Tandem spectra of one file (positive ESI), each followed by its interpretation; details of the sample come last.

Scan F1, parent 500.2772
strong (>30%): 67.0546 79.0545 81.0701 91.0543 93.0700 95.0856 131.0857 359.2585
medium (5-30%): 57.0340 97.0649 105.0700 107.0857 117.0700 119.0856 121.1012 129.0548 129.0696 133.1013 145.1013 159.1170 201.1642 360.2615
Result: lysophosphatidylethanolamine; LPE 20:5; C25H42NO7P; [M+H]+. Elutes at 337 s.
Peaks: 57.0340 C3H5O+ | 67.0546 C5H7+ | 79.0545 C6H7+ | 81.0701 C6H9+ | 91.0543 C7H7+ | 93.0700 C7H9+ | 95.0856 C7H11+ | 97.0649 C6H9O+ | 105.0700 C8H9+ | 107.0857 C8H11+ | 117.0700 C9H9+ | 119.0856 C9H11+ | 121.1012 C9H13+ | 129.0548 C6H9O3+ | 129.0696 C10H9+ | 131.0857 C10H11+ | 133.1013 C10H13+ | 145.1013 C11H13+ | 159.1170 C12H15+ | 201.1642 C15H21+ | 359.2585 C23H35O3+ (loss of C2H8NO4P)

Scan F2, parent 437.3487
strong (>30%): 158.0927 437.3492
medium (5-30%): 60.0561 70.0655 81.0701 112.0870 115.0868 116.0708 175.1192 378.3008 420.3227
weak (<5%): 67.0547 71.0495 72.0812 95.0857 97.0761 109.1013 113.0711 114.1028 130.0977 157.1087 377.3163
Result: C24H45N4O3+; most likely C24H44N4O3 as [M+H]+. No structure assigned. Elutes at 346 s.
Peaks: 67.0547 C5H7+ | 70.0655 C4H8N+ | 71.0495 C4H7O+ | 72.0812 C4H10N+ | 81.0701 C6H9+ | 95.0857 C7H11+ | 97.0761 C5H9N2+ | 109.1013 C8H13+ | 112.0870 C5H10N3+ | 113.0711 C5H9N2O+ | 114.1028 C5H12N3+ | 115.0868 C5H11N2O+ | 116.0708 C5H10NO2+ | 130.0977 C5H12N3O+ | 158.0927 C6H12N3O2+ | 175.1192 C6H15N4O2+ | 377.3163 C23H41N2O2+ (loss of CH4N2O) | 378.3008 C23H40NO3+ (loss of CH5N3) | 420.3227 C24H42N3O3+ (loss of NH3) | 437.3492 C24H45N4O3+ precursor

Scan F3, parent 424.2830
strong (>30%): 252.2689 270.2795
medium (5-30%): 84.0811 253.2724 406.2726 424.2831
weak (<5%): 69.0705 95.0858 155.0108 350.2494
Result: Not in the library, but it fragments like LPE O-16:1 offset by -14.0157 = -CH2. So [M+H]+ of C20H42NO6P. Probably one CH2 fewer (demethylated form or lower homolog); the site is not known. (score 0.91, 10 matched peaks). Elutes at 363 s.
Peaks: 69.0705 C5H9+ | 84.0811 C5H10N+ | 95.0858 C7H11+ | 155.0108 C3H8O5P+ | 252.2689 C17H34N+ (loss of C3H9O6P) | 270.2795 C17H36NO+ (loss of C3H7O5P) | 406.2726 C20H41NO5P+ (loss of H2O) | 424.2831 C20H43NO6P+ precursor

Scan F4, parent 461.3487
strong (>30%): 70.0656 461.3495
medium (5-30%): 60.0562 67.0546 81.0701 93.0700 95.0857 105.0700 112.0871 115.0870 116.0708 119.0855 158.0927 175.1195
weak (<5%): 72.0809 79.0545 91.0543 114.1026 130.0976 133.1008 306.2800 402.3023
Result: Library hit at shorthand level: FA 20:4 amide of arginine | C26H44N4O3 | [M+H]+. Elutes at 350 s.
Peaks: 67.0546 C5H7+ | 70.0656 C4H8N+ | 72.0809 C4H10N+ | 79.0545 C6H7+ | 81.0701 C6H9+ | 91.0543 C7H7+ | 93.0700 C7H9+ | 95.0857 C7H11+ | 105.0700 C8H9+ | 112.0871 C5H10N3+ | 114.1026 C5H12N3+ | 115.0870 C5H11N2O+ | 116.0708 C5H10NO2+ | 119.0855 C9H11+ | 130.0976 C5H12N3O+ | 133.1008 C10H13+ | 158.0927 C6H12N3O2+ | 175.1195 C6H15N4O2+ | 461.3495 C26H45N4O3+ precursor

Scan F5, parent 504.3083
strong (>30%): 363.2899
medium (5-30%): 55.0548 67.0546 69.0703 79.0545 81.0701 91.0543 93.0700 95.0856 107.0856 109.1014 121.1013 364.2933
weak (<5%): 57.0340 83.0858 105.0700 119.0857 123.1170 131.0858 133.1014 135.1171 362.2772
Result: Fragments are those of a lysophosphatidylethanolamine. Mass fits LPE 20:3, C25H46NO7P, as [M+H]+. Elutes at 367 s.
Peaks: 55.0548 C4H7+ | 57.0340 C3H5O+ | 67.0546 C5H7+ | 69.0703 C5H9+ | 79.0545 C6H7+ | 81.0701 C6H9+ | 83.0858 C6H11+ | 91.0543 C7H7+ | 93.0700 C7H9+ | 95.0856 C7H11+ | 105.0700 C8H9+ | 107.0856 C8H11+ | 109.1014 C8H13+ | 119.0857 C9H11+ | 121.1013 C9H13+ | 131.0858 C10H11+ | 133.1014 C10H13+ | 135.1171 C10H15+ | 363.2899 C23H39O3+ (loss of C2H8NO4P)

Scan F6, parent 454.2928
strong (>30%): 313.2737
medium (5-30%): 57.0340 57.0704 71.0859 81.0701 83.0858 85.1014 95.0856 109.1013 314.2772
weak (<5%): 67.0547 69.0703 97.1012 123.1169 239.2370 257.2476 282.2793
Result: Level 3: LPE 16:0 | C21H44NO7P | [M+H]+. Elutes at 363 s.
Peaks: 57.0340 C3H5O+ | 57.0704 C4H9+ | 69.0703 C5H9+ | 71.0859 C5H11+ | 81.0701 C6H9+ | 83.0858 C6H11+ | 85.1014 C6H13+ | 95.0856 C7H11+ | 109.1013 C8H13+ | 257.2476 C16H33O2+ (loss of C5H12NO5P) | 313.2737 C19H37O3+ (loss of C2H8NO4P)

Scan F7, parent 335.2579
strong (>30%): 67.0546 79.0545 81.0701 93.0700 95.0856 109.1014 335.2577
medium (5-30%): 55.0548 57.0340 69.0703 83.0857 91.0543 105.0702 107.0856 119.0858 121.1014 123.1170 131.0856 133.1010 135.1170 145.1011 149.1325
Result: The ion is C21H35O3+. Possibly formed in the source. Elutes at 334 s.
Peaks: 55.0548 C4H7+ | 57.0340 C3H5O+ | 67.0546 C5H7+ | 69.0703 C5H9+ | 79.0545 C6H7+ | 81.0701 C6H9+ | 83.0857 C6H11+ | 91.0543 C7H7+ | 93.0700 C7H9+ | 95.0856 C7H11+ | 105.0702 C8H9+ | 107.0856 C8H11+ | 109.1014 C8H13+ | 119.0858 C9H11+ | 121.1014 C9H13+ | 123.1170 C9H15+ | 131.0856 C10H11+ | 133.1010 C10H13+ | 135.1170 C10H15+ | 145.1011 C11H13+ (loss of C10H22O3) | 149.1325 C11H17+ (loss of C10H18O3) | 335.2577 C21H35O3+ precursor

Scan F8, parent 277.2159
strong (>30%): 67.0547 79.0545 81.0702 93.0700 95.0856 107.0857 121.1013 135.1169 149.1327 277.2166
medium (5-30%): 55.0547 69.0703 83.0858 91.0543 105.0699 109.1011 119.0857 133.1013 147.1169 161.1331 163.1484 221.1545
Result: The ion is C18H29O2+. Elutes at 361 s.
Peaks: 55.0547 C4H7+ | 67.0547 C5H7+ | 69.0703 C5H9+ | 79.0545 C6H7+ (loss of C12H22O2) | 81.0702 C6H9+ (loss of C12H20O2) | 83.0858 C6H11+ (loss of C12H18O2) | 91.0543 C7H7+ (loss of C11H22O2) | 93.0700 C7H9+ (loss of C11H20O2) | 95.0856 C7H11+ (loss of C11H18O2) | 105.0699 C8H9+ (loss of C10H20O2) | 107.0857 C8H11+ (loss of C10H18O2) | 109.1011 C8H13+ (loss of C10H16O2) | 119.0857 C9H11+ (loss of C9H18O2) | 121.1013 C9H13+ (loss of C9H16O2) | 133.1013 C10H13+ (loss of C8H16O2) | 135.1169 C10H15+ (loss of C8H14O2) | 147.1169 C11H15+ (loss of C7H14O2) | 149.1327 C11H17+ (loss of C7H12O2) | 161.1331 C12H17+ (loss of C6H12O2) | 163.1484 C12H19+ (loss of C6H10O2) | 221.1545 C14H21O2+ (loss of C4H8) | 277.2166 C18H29O2+ precursor

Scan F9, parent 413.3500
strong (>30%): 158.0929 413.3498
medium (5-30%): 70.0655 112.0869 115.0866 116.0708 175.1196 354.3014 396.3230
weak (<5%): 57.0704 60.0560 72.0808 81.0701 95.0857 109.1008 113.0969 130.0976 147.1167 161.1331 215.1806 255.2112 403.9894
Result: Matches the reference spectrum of C16:0 N-Acyl Arginine. Formula C22H44N4O3, ion [M+H]+, structure CCCCCCCCCCCCCCCC(=O)NC(CCCN=C(N)N)C(=O)O. Branching and double-bond position are not determined by this spectrum. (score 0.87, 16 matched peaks). Elutes at 358 s.
Peaks: 57.0704 C4H9+ | 70.0655 C4H8N+ | 72.0808 C4H10N+ | 81.0701 C6H9+ | 95.0857 C7H11+ | 109.1008 C8H13+ | 112.0869 C5H10N3+ | 115.0866 C5H11N2O+ | 116.0708 C5H10NO2+ | 130.0976 C5H12N3O+ | 158.0929 C6H12N3O2+ | 175.1196 C6H15N4O2+ | 354.3014 C21H40NO3+ (loss of CH5N3) | 396.3230 C22H42N3O3+ (loss of NH3) | 413.3498 C22H45N4O3+ precursor

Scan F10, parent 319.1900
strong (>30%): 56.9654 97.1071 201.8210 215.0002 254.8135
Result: No confident match or formula. Elutes at 364 s.

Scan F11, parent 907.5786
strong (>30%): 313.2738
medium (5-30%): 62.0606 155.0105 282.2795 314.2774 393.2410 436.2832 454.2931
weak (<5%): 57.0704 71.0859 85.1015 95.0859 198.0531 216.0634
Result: The ion is C42H89N2O14P2+. Elutes at 370 s.
Peaks: 62.0606 C2H8NO+ | 155.0105 C3H8O5P+ | 282.2795 C18H36NO+ | 313.2738 C19H37O3+ | 393.2410 C19H38O6P+ | 436.2832 C21H43NO6P+ | 454.2931 C21H45NO7P+

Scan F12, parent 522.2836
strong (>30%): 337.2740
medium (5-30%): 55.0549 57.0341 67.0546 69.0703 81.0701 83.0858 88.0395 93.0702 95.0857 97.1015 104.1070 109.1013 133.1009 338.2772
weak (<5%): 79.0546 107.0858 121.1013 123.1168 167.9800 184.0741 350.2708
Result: The ion is C24H45NO9P+. Class: Glycerophospholipids. Elutes at 350 s.
Peaks: 55.0549 C4H7+ | 57.0341 C3H5O+ | 67.0546 C5H7+ | 69.0703 C5H9+ | 79.0546 C6H7+ | 81.0701 C6H9+ | 83.0858 C6H11+ | 88.0395 C3H6NO2+ | 93.0702 C7H9+ | 95.0857 C7H11+ | 97.1015 C7H13+ | 104.1070 C5H14NO+ | 107.0858 C8H11+ | 109.1013 C8H13+ | 121.1013 C9H13+ | 123.1168 C9H15+ | 133.1009 C10H13+ | 184.0741 C5H15NO4P+ | 337.2740 C21H37O3+ (loss of C3H8NO6P)

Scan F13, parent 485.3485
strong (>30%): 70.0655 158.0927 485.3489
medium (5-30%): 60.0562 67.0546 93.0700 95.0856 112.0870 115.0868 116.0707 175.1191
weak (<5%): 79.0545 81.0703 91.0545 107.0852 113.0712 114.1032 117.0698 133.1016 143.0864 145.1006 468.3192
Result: C28H44N4O3, [M+H]+: FA 22:6 amide of arginine or an isomer (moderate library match). Double-bond position and branching are not determined. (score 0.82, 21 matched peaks). Elutes at 351 s.
Peaks: 67.0546 C5H7+ | 70.0655 C4H8N+ | 79.0545 C6H7+ | 81.0703 C6H9+ | 91.0545 C7H7+ | 93.0700 C7H9+ | 95.0856 C7H11+ | 107.0852 C8H11+ | 112.0870 C5H10N3+ | 113.0712 C5H9N2O+ | 114.1032 C5H12N3+ | 115.0868 C5H11N2O+ | 116.0707 C5H10NO2+ | 117.0698 C9H9+ | 133.1016 C10H13+ | 143.0864 C11H11+ | 145.1006 C11H13+ | 158.0927 C6H12N3O2+ | 175.1191 C6H15N4O2+ | 485.3489 C28H45N4O3+ precursor

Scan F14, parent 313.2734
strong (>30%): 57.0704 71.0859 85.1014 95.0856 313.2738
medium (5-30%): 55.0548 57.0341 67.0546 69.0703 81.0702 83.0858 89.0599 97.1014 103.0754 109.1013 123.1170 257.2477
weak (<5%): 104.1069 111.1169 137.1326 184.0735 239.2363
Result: The ion is C19H37O3+. Possibly formed in the source. Elutes at 363 s.
Peaks: 55.0548 C4H7+ | 57.0341 C3H5O+ | 57.0704 C4H9+ | 67.0546 C5H7+ | 69.0703 C5H9+ | 71.0859 C5H11+ | 81.0702 C6H9+ | 83.0858 C6H11+ | 85.1014 C6H13+ | 95.0856 C7H11+ | 97.1014 C7H13+ | 103.0754 C5H11O2+ | 109.1013 C8H13+ | 123.1170 C9H15+ (loss of C10H22O3) | 137.1326 C10H17+ (loss of C9H20O3) | 239.2363 C16H31O+ (loss of C3H6O2) | 257.2477 C16H33O2+ (loss of C3H4O) | 313.2738 C19H37O3+ precursor

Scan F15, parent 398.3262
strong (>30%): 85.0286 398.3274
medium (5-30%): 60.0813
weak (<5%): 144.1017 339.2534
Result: [M+H]+ of CAR 16:1, C23H43NO4 (rule-based lipid annotation). Elutes at 364 s.
Peaks: 60.0813 C3H10N+ | 85.0286 C4H5O2+ | 398.3274 C23H44NO4+ precursor

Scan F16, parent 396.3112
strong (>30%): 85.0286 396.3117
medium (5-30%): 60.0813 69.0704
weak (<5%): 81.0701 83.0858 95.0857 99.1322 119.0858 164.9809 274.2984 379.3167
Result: The ion is C23H42NO4+. Class: Fatty Acyls. Elutes at 344 s.
Peaks: 60.0813 C3H10N+ | 69.0704 C5H9+ | 85.0286 C4H5O2+ | 396.3117 C23H42NO4+ precursor

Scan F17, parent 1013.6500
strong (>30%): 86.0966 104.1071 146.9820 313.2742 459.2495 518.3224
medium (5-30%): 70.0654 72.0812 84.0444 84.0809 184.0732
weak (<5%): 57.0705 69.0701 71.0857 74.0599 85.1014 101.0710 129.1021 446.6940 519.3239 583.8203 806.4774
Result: The ion is C48H100N2NaO14P2+. Elutes at 367 s.
Peaks: 57.0705 C4H9+ | 70.0654 C4H8N+ | 71.0857 C5H11+ | 72.0812 C4H10N+ | 84.0444 C4H6NO+ | 84.0809 C5H10N+ | 86.0966 C5H12N+ | 104.1071 C5H14NO+ | 146.9820 C2H5NaO4P+ | 518.3224 C24H50NNaO7P+

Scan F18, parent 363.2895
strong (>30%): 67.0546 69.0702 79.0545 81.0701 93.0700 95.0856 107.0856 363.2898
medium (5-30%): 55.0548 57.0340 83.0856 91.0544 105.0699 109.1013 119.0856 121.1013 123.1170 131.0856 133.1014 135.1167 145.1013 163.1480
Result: The ion is C23H39O3+. Elutes at 366 s.
Peaks: 55.0548 C4H7+ | 57.0340 C3H5O+ | 67.0546 C5H7+ | 69.0702 C5H9+ | 79.0545 C6H7+ | 81.0701 C6H9+ | 83.0856 C6H11+ | 91.0544 C7H7+ | 93.0700 C7H9+ | 95.0856 C7H11+ | 105.0699 C8H9+ | 107.0856 C8H11+ | 109.1013 C8H13+ | 119.0856 C9H11+ | 121.1013 C9H13+ | 123.1170 C9H15+ | 131.0856 C10H11+ | 133.1014 C10H13+ | 135.1167 C10H15+ | 145.1013 C11H13+ | 163.1480 C12H19+ | 363.2898 C23H39O3+ precursor

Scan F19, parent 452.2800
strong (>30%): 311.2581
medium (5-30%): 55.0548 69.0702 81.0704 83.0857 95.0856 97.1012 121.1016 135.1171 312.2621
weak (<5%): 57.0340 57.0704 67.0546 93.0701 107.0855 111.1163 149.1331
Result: LPE 16:1, C21H42NO7P, [M+H]+; lysophosphatidylethanolamine by its class-specific fragments. Elutes at 339 s.
Peaks: 55.0548 C4H7+ | 69.0702 C5H9+ | 81.0704 C6H9+ | 83.0857 C6H11+ | 95.0856 C7H11+ | 97.1012 C7H13+ | 121.1016 C9H13+ | 135.1171 C10H15+ | 311.2581 C19H35O3+ (loss of C2H8NO4P)

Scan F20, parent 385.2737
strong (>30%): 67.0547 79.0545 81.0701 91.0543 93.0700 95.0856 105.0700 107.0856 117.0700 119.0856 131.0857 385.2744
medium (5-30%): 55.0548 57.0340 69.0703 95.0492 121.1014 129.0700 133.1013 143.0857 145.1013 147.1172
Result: The ion is C25H37O3+. Elutes at 355 s.
Peaks: 55.0548 C4H7+ | 57.0340 C3H5O+ | 67.0547 C5H7+ | 69.0703 C5H9+ | 79.0545 C6H7+ | 81.0701 C6H9+ | 91.0543 C7H7+ | 93.0700 C7H9+ | 95.0492 C6H7O+ | 95.0856 C7H11+ | 105.0700 C8H9+ | 107.0856 C8H11+ | 117.0700 C9H9+ | 119.0856 C9H11+ | 121.1014 C9H13+ | 129.0700 C10H9+ | 131.0857 C10H11+ | 133.1013 C10H13+ | 143.0857 C11H11+ | 145.1013 C11H13+ | 147.1172 C11H15+ | 385.2744 C25H37O3+ precursor

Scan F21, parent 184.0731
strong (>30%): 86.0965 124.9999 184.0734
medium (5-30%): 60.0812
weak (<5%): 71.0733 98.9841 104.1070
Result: The ion is C5H15NO4P+. Elutes at 353 s.
Peaks: 60.0812 C3H10N+ (loss of C2H5O4P) | 86.0965 C5H12N+ (loss of H3PO4) | 124.9999 C2H6O4P+ (loss of C3H9N) | 184.0734 C5H15NO4P+ precursor

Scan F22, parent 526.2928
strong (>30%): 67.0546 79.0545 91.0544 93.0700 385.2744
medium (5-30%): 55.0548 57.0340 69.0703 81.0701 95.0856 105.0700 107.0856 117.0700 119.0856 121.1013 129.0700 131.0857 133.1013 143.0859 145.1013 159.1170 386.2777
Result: Lipid: LPE 22:6 (C27H44NO7P, [M+H]+). Elutes at 355 s.
Peaks: 55.0548 C4H7+ | 57.0340 C3H5O+ | 67.0546 C5H7+ | 69.0703 C5H9+ | 79.0545 C6H7+ | 81.0701 C6H9+ | 91.0544 C7H7+ | 93.0700 C7H9+ | 95.0856 C7H11+ | 105.0700 C8H9+ | 107.0856 C8H11+ | 117.0700 C9H9+ | 119.0856 C9H11+ | 121.1013 C9H13+ | 129.0700 C10H9+ | 131.0857 C10H11+ | 133.1013 C10H13+ | 143.0859 C11H11+ | 145.1013 C11H13+ | 159.1170 C12H15+ | 385.2744 C25H37O3+ (loss of C2H8NO4P)

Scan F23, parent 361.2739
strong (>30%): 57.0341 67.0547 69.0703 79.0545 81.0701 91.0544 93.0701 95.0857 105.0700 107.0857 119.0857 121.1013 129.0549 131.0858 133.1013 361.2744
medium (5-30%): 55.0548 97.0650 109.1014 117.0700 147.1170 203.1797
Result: The ion is C23H37O3+. Elutes at 353 s.
Peaks: 55.0548 C4H7+ | 57.0341 C3H5O+ | 67.0547 C5H7+ | 69.0703 C5H9+ | 79.0545 C6H7+ | 81.0701 C6H9+ | 91.0544 C7H7+ | 93.0701 C7H9+ | 95.0857 C7H11+ | 97.0650 C6H9O+ | 105.0700 C8H9+ | 107.0857 C8H11+ | 109.1014 C8H13+ | 117.0700 C9H9+ | 119.0857 C9H11+ | 121.1013 C9H13+ | 129.0549 C6H9O3+ | 131.0858 C10H11+ | 133.1013 C10H13+ | 147.1170 C11H15+ | 203.1797 C15H23+ (loss of C8H14O3) | 361.2744 C23H37O3+ precursor

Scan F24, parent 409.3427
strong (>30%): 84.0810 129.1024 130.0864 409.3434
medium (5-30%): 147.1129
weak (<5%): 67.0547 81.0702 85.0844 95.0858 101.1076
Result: C24H44N2O3, seen as [M+H]+: FA 18:2 amide of lysine. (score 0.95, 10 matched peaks). Elutes at 341 s.
Peaks: 67.0547 C5H7+ | 81.0702 C6H9+ | 84.0810 C5H10N+ | 95.0858 C7H11+ | 101.1076 C5H13N2+ | 130.0864 C6H12NO2+ | 147.1129 C6H15N2O2+ | 409.3434 C24H45N2O3+ precursor

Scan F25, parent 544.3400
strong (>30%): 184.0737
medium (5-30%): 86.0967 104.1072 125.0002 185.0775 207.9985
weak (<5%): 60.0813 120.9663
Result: Level 3: LPC 20:4 | C28H50NO7P | [M+H]+. Elutes at 350 s.
Peaks: 86.0967 C5H12N+ | 104.1072 C5H14NO+ | 125.0002 C2H6O4P+ | 184.0737 C5H15NO4P+

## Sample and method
Sample origin: Mus musculus
Acquired on: Q Exactive
Sample: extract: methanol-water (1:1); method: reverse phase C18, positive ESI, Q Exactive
Study: ABX 3D Mouse Plates 1-16
Keywords: 3DMouse
